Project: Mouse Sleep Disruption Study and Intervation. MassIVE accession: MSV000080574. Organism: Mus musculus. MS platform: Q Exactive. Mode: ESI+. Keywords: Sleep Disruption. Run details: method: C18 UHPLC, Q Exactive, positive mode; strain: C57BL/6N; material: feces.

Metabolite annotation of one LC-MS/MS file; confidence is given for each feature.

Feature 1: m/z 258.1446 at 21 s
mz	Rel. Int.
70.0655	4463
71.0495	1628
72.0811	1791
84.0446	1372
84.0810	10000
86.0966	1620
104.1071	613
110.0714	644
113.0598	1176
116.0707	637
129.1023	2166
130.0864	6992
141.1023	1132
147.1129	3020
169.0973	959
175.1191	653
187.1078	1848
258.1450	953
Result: C11H20N3O4+; most likely C11H19N3O4 as [M+H]+. No structure assigned. Likely class: Carboxylic acids and derivatives.
Peaks:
258.1450 C11H20N3O4+ (precursor)
187.1078 C8H15N2O3+
169.0973 C8H13N2O2+
147.1129 C6H15N2O2+
141.1023 C7H13N2O+
116.0707 C5H10NO2+
113.0598 C6H9O2+
110.0714 C5H8N3+
104.1071 C5H14NO+
86.0966 C5H12N+
84.0810 C5H10N+
84.0446 C4H6NO+
72.0811 C4H10N+
71.0495 C4H7O+
70.0655 C4H8N+

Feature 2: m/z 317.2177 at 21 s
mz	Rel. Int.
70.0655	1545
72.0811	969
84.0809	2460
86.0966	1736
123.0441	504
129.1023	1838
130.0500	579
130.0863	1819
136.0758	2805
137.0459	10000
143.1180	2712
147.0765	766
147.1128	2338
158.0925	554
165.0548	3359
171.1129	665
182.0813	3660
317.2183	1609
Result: C14H29N4O4+; most likely C14H28N4O4 as [M+H]+. No structure assigned. Likely class: Polypeptides.
Peaks:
317.2183 C14H29N4O4+ (precursor)
171.1129 C8H15N2O2+
165.0548 C9H9O3+
158.0925 C6H12N3O2+
147.1128 C6H15N2O2+
147.0765 C5H11N2O3+
143.1180 C7H15N2O+
137.0459 C5H5N4O+
136.0758 C8H10NO+
130.0500 C5H8NO3+
123.0441 C7H7O2+
86.0966 C5H12N+
84.0809 C5H10N+
72.0811 C4H10N+
70.0655 C4H8N+
Ranked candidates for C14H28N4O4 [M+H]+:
glycylisoleucyllysine, CCC(C)C(NC(=O)CN)C(=O)NC(CCCCN)C(=O)O, p=0.06
leucylglycyllysine, CC(C)CC(N)C(=O)NCC(=O)NC(CCCCN)C(=O)O, p=0.03
isoleucylglycyllysine, CCC(C)C(N)C(=O)NCC(=O)NC(CCCCN)C(=O)O, p=0.03
not listed, p=0.88

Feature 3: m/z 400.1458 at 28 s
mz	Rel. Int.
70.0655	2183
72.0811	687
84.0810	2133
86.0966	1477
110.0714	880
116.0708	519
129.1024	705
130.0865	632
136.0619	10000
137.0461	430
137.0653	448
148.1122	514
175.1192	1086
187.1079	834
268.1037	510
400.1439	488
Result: C15H22N5O8+; most likely C15H21N5O8 as [M+H]+. No structure assigned. Likely class: Purine nucleosides.
Peaks:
400.1439 C15H22N5O8+ (precursor)
268.1037 C10H14N5O4+
187.1079 C8H15N2O3+
175.1192 C6H15N4O2+
148.1122 C10H14N+
137.0461 C5H5N4O+
136.0619 C5H6N5+
116.0708 C5H10NO2+
110.0714 C5H8N3+
86.0966 C5H12N+
84.0810 C5H10N+
72.0811 C4H10N+
70.0655 C4H8N+
Ranked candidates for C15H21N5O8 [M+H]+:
Nc1ncnc2c1ncn2C1OC(COC2OC(CO)C(O)C2O)C(O)C1O, p=0.15
Nc1ncnc2c1ncn2C1OC(CO)C(O)C1OC1OC(CO)C(O)C1O, p=0.11
Nc1ncnc2c1ncn2C1OC(CO)C(OC2OC(CO)C(O)C2O)C1O, p=0.04
Nc1ncnc2c1ncn2C1OC(COC2OCC(O)C(O)C2O)C(O)C1O, p=0.04
OCC1OC(Nc2ncnc3c2ncn3C2OC(CO)C(O)C2O)C(O)C1O, p=0.03
not listed, p=0.63

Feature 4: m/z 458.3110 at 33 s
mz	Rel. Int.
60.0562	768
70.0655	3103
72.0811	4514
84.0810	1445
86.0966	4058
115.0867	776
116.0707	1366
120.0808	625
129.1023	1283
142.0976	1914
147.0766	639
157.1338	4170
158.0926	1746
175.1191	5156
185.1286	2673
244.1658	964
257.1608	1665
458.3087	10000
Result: C20H40N7O5+; most likely C20H39N7O5 as [M+H]+. No structure assigned. Likely class: Polypeptides.
Peaks:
458.3087 C20H40N7O5+ (precursor)
257.1608 C11H21N4O3+
244.1658 C11H22N3O3+
185.1286 C9H17N2O2+
175.1191 C6H15N4O2+
158.0926 C6H12N3O2+
157.1338 C8H17N2O+
147.0766 C5H11N2O3+
142.0976 C6H12N3O+
116.0707 C5H10NO2+
115.0867 C5H11N2O+
86.0966 C5H12N+
84.0810 C5H10N+
72.0811 C4H10N+
70.0655 C4H8N+

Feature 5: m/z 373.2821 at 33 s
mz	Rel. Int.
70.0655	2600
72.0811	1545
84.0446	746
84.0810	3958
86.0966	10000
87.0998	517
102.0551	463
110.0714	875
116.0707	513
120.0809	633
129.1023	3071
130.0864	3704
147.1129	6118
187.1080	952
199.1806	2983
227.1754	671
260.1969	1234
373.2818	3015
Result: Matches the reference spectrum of isoleucylisoleucyllysine. Formula C18H36N4O4, ion [M+H]+, structure CCC(C)C(N)C(=O)NC(C(=O)NC(CCCCN)C(=O)O)C(C)CC. Isomers are not excluded. Class: Polypeptides.
Peaks:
373.2818 C18H37N4O4+ (precursor)
260.1969 C12H26N3O3+
227.1754 C12H23N2O2+
199.1806 C11H23N2O+
147.1129 C6H15N2O2+
116.0707 C5H10NO2+
110.0714 C5H8N3+
102.0551 C4H8NO2+
86.0966 C5H12N+
84.0810 C5H10N+
84.0446 C4H6NO+
72.0811 C4H10N+
70.0655 C4H8N+

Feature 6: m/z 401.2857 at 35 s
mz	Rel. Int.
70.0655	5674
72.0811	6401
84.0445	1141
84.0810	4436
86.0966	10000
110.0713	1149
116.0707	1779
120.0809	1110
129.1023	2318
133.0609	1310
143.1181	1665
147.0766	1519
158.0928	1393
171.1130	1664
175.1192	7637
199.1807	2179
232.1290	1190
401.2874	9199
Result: C18H36N6O4, [M+H]+: leucylisoleucylarginine or an isomer (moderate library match). CCC(C)C(NC(=O)C(N)CC(C)C)C(=O)NC(CCCN=C(N)N)C(=O)O The isomer leucylleucylarginine (CC(C)CC(N)C(=O)NC(CC(C)C)C(=O)NC(CCCN=C(N)N)C(=O)O) fits about as well. Belongs to Organic Polymers > Polypeptides.
Peaks:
401.2874 C18H37N6O4+ (precursor)
199.1807 C11H23N2O+
175.1192 C6H15N4O2+
158.0928 C6H12N3O2+
116.0707 C5H10NO2+
110.0713 C5H8N3+
86.0966 C5H12N+
84.0810 C5H10N+
84.0445 C4H6NO+
72.0811 C4H10N+
70.0655 C4H8N+

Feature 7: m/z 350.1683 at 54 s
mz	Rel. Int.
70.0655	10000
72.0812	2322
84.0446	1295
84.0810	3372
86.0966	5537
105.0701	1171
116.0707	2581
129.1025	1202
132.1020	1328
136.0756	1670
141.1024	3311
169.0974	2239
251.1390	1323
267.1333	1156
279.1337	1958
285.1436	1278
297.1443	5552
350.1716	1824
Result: C17H24N3O5+; most likely C17H23N3O5 as [M+H]+. No structure assigned.
Peaks:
350.1716 C17H24N3O5+ (precursor)
297.1443 C14H21N2O5+
285.1436 C13H21N2O5+
279.1337 C14H19N2O4+
267.1333 C13H19N2O4+
251.1390 C13H19N2O3+
169.0974 C8H13N2O2+
141.1024 C7H13N2O+
136.0756 C8H10NO+
132.1020 C6H14NO2+
116.0707 C5H10NO2+
105.0701 C8H9+
86.0966 C5H12N+
84.0810 C5H10N+
84.0446 C4H6NO+
72.0812 C4H10N+
70.0655 C4H8N+

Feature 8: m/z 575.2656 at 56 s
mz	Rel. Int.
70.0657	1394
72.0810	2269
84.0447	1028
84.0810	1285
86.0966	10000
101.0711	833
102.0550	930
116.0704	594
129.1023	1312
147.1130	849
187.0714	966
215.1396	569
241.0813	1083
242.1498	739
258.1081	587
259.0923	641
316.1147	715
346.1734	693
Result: C23H39N6O11+; most likely C23H38N6O11 as [M+H]+. No structure assigned. Likely class: Polypeptides.
Peaks:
346.1734 C13H24N5O6+
316.1147 C12H18N3O7+
259.0923 C10H15N2O6+
258.1081 C10H16N3O5+
242.1498 C11H20N3O3+
241.0813 C10H13N2O5+
215.1396 C10H19N2O3+
187.0714 C7H11N2O4+
147.1130 C6H15N2O2+
116.0704 C5H10NO2+
102.0550 C4H8NO2+
101.0711 C4H9N2O+
86.0966 C5H12N+
84.0810 C5H10N+
84.0447 C4H6NO+
72.0810 C4H10N+
70.0657 C4H8N+
